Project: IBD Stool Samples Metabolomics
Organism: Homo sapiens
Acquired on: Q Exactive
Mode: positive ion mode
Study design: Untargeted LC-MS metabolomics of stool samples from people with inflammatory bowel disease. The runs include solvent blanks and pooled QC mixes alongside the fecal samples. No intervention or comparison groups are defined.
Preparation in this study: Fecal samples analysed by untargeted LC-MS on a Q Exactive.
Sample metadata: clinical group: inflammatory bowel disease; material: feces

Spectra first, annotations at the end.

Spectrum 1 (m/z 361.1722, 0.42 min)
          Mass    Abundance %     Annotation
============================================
        70.029              7      C3H4NO+
        70.065             62       C4H8N+
        72.081            100      C4H10N+
        76.040             11     C2H6NO2+
        84.045              7      C4H6NO+
        86.060             12      C4H8NO+
        86.097             27      C5H12N+
       118.087             14    C5H12NO2+
       129.102             20    C6H13N2O+
       141.066              8    C6H9N2O2+
       143.118             28    C7H15N2O+
       145.061             31    C5H9N2O3+
       171.076              7   C7H11N2O3+
       173.056             12    C6H9N2O4+
       175.108             12   C7H15N2O3+
       189.087             21   C7H13N2O4+
       191.067             51   C6H11N2O5+
       200.140              8   C9H18N3O2+
       226.119             17  C10H16N3O3+
       244.129              9  C10H18N3O4+
       268.129              8 C12H18N3O4+ (loss of C2H7NO3)
       272.124             12 C11H18N3O5+ (loss of C3H7NO2)
Spectrum 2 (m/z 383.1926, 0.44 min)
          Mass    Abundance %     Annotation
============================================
        60.045              8      C2H6NO+
        70.065            100       C4H8N+
        86.060             24      C4H8NO+
       110.071              9      C5H8N3+
       114.055             10     C5H8NO2+
       116.071             63    C5H10NO2+
       117.074              7
       136.076             11     C8H10NO+
       142.050              9     C6H8NO3+
       143.082              8   C6H11N2O2+
       156.077             10   C6H10N3O2+
       170.815              6
       171.077             34   C7H11N2O3+
       173.092             40   C7H13N2O3+
       174.096             12
       182.206              6
       195.077              6   C9H11N2O3+
       213.123             13  C10H17N2O3+
       226.116              6
       284.086              9
       286.140             70 C12H20N3O5+ (loss of C5H7NO)
       383.192             79    precursor
Spectrum 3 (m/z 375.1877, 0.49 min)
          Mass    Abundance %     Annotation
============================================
        72.081              9      C4H10N+
        84.045              7      C4H6NO+
        86.060              7      C4H8NO+
        86.097            100      C5H12N+
        87.100              5
        90.055             12     C3H8NO2+
       102.055              5     C4H8NO2+
       118.086             11    C5H12NO2+
       145.061              5    C5H9N2O3+
       147.077             26   C5H11N2O3+
       173.056             12    C6H9N2O4+
       183.113             14   C9H15N2O2+
       201.124             16   C9H17N2O3+
       229.118             24  C10H17N2O4+
       244.093              5   C9H14N3O5+
       262.104              8   C9H16N3O6+
Spectrum 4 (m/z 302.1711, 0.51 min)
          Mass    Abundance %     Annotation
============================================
        70.065              5       C4H8N+
        86.060             13      C4H8NO+
        86.097             24      C5H12N+
       116.071              4    C5H10NO2+
       132.066            100    C5H10NO3+
       133.069              6
       143.118             38    C7H15N2O+
       171.113              6   C8H15N2O2+
Spectrum 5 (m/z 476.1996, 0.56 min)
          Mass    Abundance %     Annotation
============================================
        70.029              5      C3H4NO+
        70.066              4       C4H8N+
        86.097            100      C5H12N+
        87.100              5
        91.891              5
       145.061             11    C5H9N2O3+
       173.056              7    C6H9N2O4+
       191.067             31   C6H11N2O5+
       241.119              4  C11H17N2O4+
       258.145             11  C11H20N3O4+
       286.140              6  C12H20N3O5+
       304.151              6  C12H22N3O6+
Spectrum 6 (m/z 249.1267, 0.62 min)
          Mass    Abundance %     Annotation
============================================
        56.050             50       C3H6N+
        61.011             11       C2H5S+
        72.081              7      C4H10N+
        74.060              5      C3H8NO+
        84.960              4
        86.097              6      C5H12N+
       104.053            100     C4H10NS+
       132.102              6
       133.106              4
       192.911              6
       201.124             13 C9H17N2O3+ (loss of CH4S)
       202.128              6
       226.923              9
       249.126             10    precursor
Spectrum 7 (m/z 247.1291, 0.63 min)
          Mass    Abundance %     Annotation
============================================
        56.050             21       C3H6N+
        69.070              9        C5H9+
        70.029              6      C3H4NO+
        70.066              7       C4H8N+
        86.097            100      C5H12N+
        88.039             52     C3H6NO2+
       104.053             50
       110.024              7     C5H4NO2+
       116.071             15    C5H10NO2+
       132.102             83    C6H14NO2+
       141.103             27    C7H13N2O+
       155.118              8 C8H15N2O+ (loss of C2H4O4)
       166.087             19 C9H12NO2+ (loss of CH7NO3)
       174.039              7
       183.113             11 C9H15N2O2+ (loss of CH2O2 + H2O)
       184.097              7 C9H14NO3+ (loss of CH5NO2)
       187.108             20 C8H15N2O3+ (loss of C2H4O2)
       201.124             72 C9H17N2O3+ (loss of CH2O2)
       212.092             22 C10H14NO4+ (loss of H2O + NH3)
       224.927             20
       229.119              9 C10H17N2O4+ (loss of H2O)
       247.129             17    precursor
Spectrum 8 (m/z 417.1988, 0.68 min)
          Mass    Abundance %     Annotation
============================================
        70.065              8       C4H8N+
        72.081              5      C4H10N+
        86.097            100      C5H12N+
        87.100              5
       110.072              7      C5H8N3+
       111.044              8      C6H7O2+
       129.055              7      C6H9O3+
       132.066             50    C5H10NO3+
       145.061              7    C5H9N2O3+
       147.065              6     C6H11O4+
       173.056              8    C6H9N2O4+
       201.113              8
       241.118              4  C11H17N2O4+
       258.145             12  C11H20N3O4+
       286.140              6  C12H20N3O5+
Spectrum 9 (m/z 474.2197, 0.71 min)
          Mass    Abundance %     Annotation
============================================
        86.060             33      C4H8NO+
        86.097             37      C5H12N+
       189.087            100   C7H13N2O4+
       190.091              9
Spectrum 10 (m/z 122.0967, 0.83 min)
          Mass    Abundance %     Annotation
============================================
        61.040              5
        79.018             12
        88.023              9
       100.024              6
       105.070            100 C8H9+ (loss of NH3)
       106.073              9
       122.097              8    precursor
Spectrum 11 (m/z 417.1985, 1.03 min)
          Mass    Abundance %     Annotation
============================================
        86.060              7      C4H8NO+
        86.097            100      C5H12N+
        87.100              6
       132.066             62    C5H10NO3+
       145.061              5    C5H9N2O3+
       173.056              9    C6H9N2O4+
       258.145             12  C11H20N3O4+
       286.140              8  C12H20N3O5+
Spectrum 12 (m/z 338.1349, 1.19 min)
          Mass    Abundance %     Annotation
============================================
        58.038              5
        70.029             11      C3H4NO+
        79.038              5      C2H7O3+
        84.937              5
        90.970              6
       103.092              5
       120.081            100      C8H10N+
       127.050             14    C5H7N2O2+
       130.066              8       C9H8N+
       137.083              6
       166.087             21    C9H12NO2+
       167.090              7
       173.056             19    C6H9N2O4+
       218.081             10   C12H12NO3+
       235.108             68  C12H15N2O3+
       263.103             13 C13H15N2O4+ (loss of C2H5NO2)

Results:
1 (361.1722): Likely formula C14H24N4O7 ([M+H]+, ion C14H25N4O7+).
2 (383.1926): Likely formula C17H26N4O6 ([M+H]+, ion C17H27N4O6+).
Structure candidates for C17H26N4O6 [M+H]+, most likely first: O=C(O)C1CCCN1C(=O)CNC(=O)C1CC(O)CN1C(=O)C1CCCN1 (in silico): 0.20; none of these: 0.80
3 (375.1877): Likely formula C15H26N4O7 ([M+H]+, ion C15H27N4O7+). Likely class: Polypeptides. (p = 0.93).
Structure candidates for C15H26N4O7 [M+H]+, most likely first: CC(C)CC(N)C(=O)NC(CC(=O)O)C(=O)NCC(=O)NC(C)C(=O)O (in silico): 0.10; none of these: 0.90
4 (302.1711): Likely formula C13H23N3O5 ([M+H]+, ion C13H24N3O5+). Likely class: Carboxylic acids and derivatives.
Structure candidates for C13H23N3O5 [M+H]+, most likely first: CC(C)CC(NC(=O)CN)C(=O)N1CC(O)CC1C(=O)O: 0.27; CCC(C)C(NC(=O)CN)C(=O)N1CC(O)CC1C(=O)O (in silico): 0.06; none of these: 0.67
5 (476.1996): Likely formula C18H29N5O10 ([M+H]+, ion C18H30N5O10+). Likely class: Polypeptides.
6 (249.1267): Level 3: C10H20N2O3S | [M+H]+ | met-val or isomer | CSCCC(N)C(=O)NC(C(=O)O)C(C)C
7 (247.1291): [M+H]+ of C10H18N2O5. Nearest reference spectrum aspartylleucine, CC(C)CC(NC(=O)C(N)CC(=O)O)C(=O)O; the fit is partial, so an isomer is as likely. (Organic acids and derivatives / Carboxylic acids and derivatives)
8 (417.1988): Likely formula C17H28N4O8 ([M+H]+, ion C17H29N4O8+). Likely class: Carboxylic acids and derivatives. (p = 0.98).
Structure candidates for C17H28N4O8 [M+H]+, most likely first: CCC(C)C(NC(=O)C(CC(=O)O)NC(=O)CN)C(=O)N1CC(O)CC1C(=O)O (in silico): 0.15; CC(C)CC(NC(=O)C(CC(=O)O)NC(=O)CN)C(=O)N1CC(O)CC1C(=O)O (in silico): 0.04; none of these: 0.81
9 (474.2197): The ion is C19H32N5O9+.
10 (122.0967): The ion is C8H12N+. Likely class: Benzene and substituted derivatives. (p = 1.00)
11 (417.1985): Likely formula C17H28N4O8 ([M+H]+, ion C17H29N4O8+).
Structure candidates for C17H28N4O8 [M+H]+, most likely first: CCC(C)C(NC(=O)C(CC(=O)O)NC(=O)CN)C(=O)N1CC(O)CC1C(=O)O (in silico): 0.07; CC(C)CC(NC(=O)CNC(=O)C(N)CC(=O)O)C(=O)N1CC(O)CC1C(=O)O (in silico): 0.07; CCC(C)C(NC(=O)CNC(=O)C(N)CC(=O)O)C(=O)N1CC(O)CC1C(=O)O (in silico): 0.04; none of these: 0.82
12 (338.1349): Likely formula C15H19N3O6 ([M+H]+, ion C15H20N3O6+).
Structure candidates for C15H19N3O6 [M+H]+, most likely first: Asp-Phe-Gly, NC(CC(=O)O)C(=O)NC(Cc1ccccc1)C(=O)NCC(=O)O: 0.47; NC(CC(=O)NC(Cc1ccccc1)C(=O)NCC(=O)O)C(=O)O (in silico): 0.03; none of these: 0.50
